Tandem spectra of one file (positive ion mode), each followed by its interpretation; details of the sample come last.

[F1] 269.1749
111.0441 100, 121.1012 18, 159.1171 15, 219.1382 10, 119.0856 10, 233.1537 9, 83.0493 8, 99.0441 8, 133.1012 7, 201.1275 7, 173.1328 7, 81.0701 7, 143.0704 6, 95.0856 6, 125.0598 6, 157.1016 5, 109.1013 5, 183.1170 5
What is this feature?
Likely formula C15H24O4 ([M+H]+, ion C15H25O4+). Retention time: 525 s.
Peak assignments: 81.0701 C6H9+ (loss of C9H16O4) | 83.0493 C5H7O+ (loss of C10H18O3) | 95.0856 C7H11+ (loss of C8H14O4) | 99.0441 C5H7O2+ (loss of C10H18O2) | 109.1013 C8H13+ (loss of C7H12O4) | 111.0441 C6H7O2+ (loss of C9H18O2) | 119.0856 C9H11+ (loss of C6H14O4) | 121.1012 C9H13+ (loss of C6H12O4) | 125.0598 C7H9O2+ (loss of C8H16O2) | 133.1012 C10H13+ (loss of C5H12O4) | 143.0704 C7H11O3+ (loss of C8H14O) | 157.1016 C12H13+ (loss of C3H12O4) | 159.1171 C12H15+ (loss of C3H10O4) | 173.1328 C13H17+ (loss of C2H8O4) | 183.1170 C14H15+ (loss of CH10O4) | 201.1275 C14H17O+ (loss of CH8O3) | 219.1382 C14H19O2+ (loss of CH6O2) | 233.1537 C15H21O2+ (loss of 2 H2O)

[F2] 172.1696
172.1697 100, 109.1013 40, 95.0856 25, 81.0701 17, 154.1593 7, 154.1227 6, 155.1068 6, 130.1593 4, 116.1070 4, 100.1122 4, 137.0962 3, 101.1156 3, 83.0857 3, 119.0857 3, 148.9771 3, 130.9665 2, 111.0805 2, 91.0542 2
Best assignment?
Likely formula C10H21NO ([M+H]+, ion C10H22NO+). Retention time: 526 s.
Peak assignments: 81.0701 C6H9+ (loss of C4H13NO) | 83.0857 C6H11+ (loss of C4H11NO) | 95.0856 C7H11+ (loss of C3H11NO) | 100.1122 C6H14N+ (loss of C4H8O) | 109.1013 C8H13+ (loss of C2H9NO) | 116.1070 C6H14NO+ (loss of C4H8) | 130.1593 C8H20N+ (loss of C2H2O) | 154.1593 C10H20N+ (loss of H2O) | 172.1697 C10H22NO+ (precursor)

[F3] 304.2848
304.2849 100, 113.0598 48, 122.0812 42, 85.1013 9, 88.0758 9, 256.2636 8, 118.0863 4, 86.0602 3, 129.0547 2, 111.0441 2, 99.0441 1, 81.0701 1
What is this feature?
Ion formula probably C17H38NO3+. Retention time: 528 s.
Peak assignments: 85.1013 C6H13+ | 86.0602 C4H8NO+ | 88.0758 C4H10NO+ | 113.0598 C6H9O2+ (loss of C11H29NO) | 118.0863 C5H12NO2+ (loss of C12H26O) | 122.0812 C4H12NO3+ (loss of C13H26) | 256.2636 C16H34NO+ (loss of CH4O2) | 304.2849 C17H38NO3+ (precursor)

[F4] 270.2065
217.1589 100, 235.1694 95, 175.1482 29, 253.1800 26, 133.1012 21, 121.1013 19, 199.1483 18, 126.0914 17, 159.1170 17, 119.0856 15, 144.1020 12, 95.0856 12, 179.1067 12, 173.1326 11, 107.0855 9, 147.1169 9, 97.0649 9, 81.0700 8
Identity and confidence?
The ion is C15H28NO3+. Retention time: 530 s.
Peak assignments: 81.0700 C6H9+ (loss of C9H19NO3) | 95.0856 C7H11+ (loss of C8H17NO3) | 97.0649 C6H9O+ (loss of C9H19NO2) | 107.0855 C8H11+ (loss of C7H17NO3) | 119.0856 C9H11+ (loss of C6H17NO3) | 121.1013 C9H13+ (loss of C6H15NO3) | 133.1012 C10H13+ (loss of C5H15NO3) | 147.1169 C11H15+ (loss of C4H13NO3) | 159.1170 C12H15+ (loss of C3H13NO3) | 173.1326 C13H17+ (loss of C2H11NO3) | 175.1482 C13H19+ (loss of C2H9NO3) | 199.1483 C15H19+ (loss of H9NO3) | 217.1589 C15H21O+ (loss of 2 H2O + NH3) | 235.1694 C15H23O2+ (loss of H2O + NH3) | 253.1800 C15H25O3+ (loss of NH3)

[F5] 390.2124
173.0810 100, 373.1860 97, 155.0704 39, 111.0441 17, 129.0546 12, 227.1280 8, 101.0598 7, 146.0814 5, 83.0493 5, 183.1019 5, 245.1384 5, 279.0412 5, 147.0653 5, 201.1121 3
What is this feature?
Likely formula C18H28O8 ([M+NH4]+, ion C18H32NO8+). Class: Carboxylic acids and derivatives. Retention time: 531 s.
Possible structures for C18H28O8 [M+NH4]+ (probability): O=C1CCCCC(=O)OCCOC(=O)CCCCC(=O)OCCCCO1 (in silico) 0.11 | something else 0.89
Peak assignments: 83.0493 C5H7O+ | 101.0598 C5H9O2+ | 111.0441 C6H7O2+ | 129.0546 C6H9O3+ | 147.0653 C6H11O4+ | 155.0704 C8H11O3+ | 173.0810 C8H13O4+ | 183.1019 C10H15O3+ | 227.1280 C12H19O4+ (loss of C6H13NO4) | 245.1384 C12H21O5+ (loss of C6H11NO3) | 373.1860 C18H29O8+ (loss of NH3)

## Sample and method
Source given for the study: environmental samples
Mass spectrometer: Q Exactive
Study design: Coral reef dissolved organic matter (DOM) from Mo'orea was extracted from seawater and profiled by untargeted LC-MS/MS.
Method: Q Exactive LC-MS/MS, PPL extract
Setting: coral reef, Mo'orea
Material: seawater DOM (PPL extract)
Study: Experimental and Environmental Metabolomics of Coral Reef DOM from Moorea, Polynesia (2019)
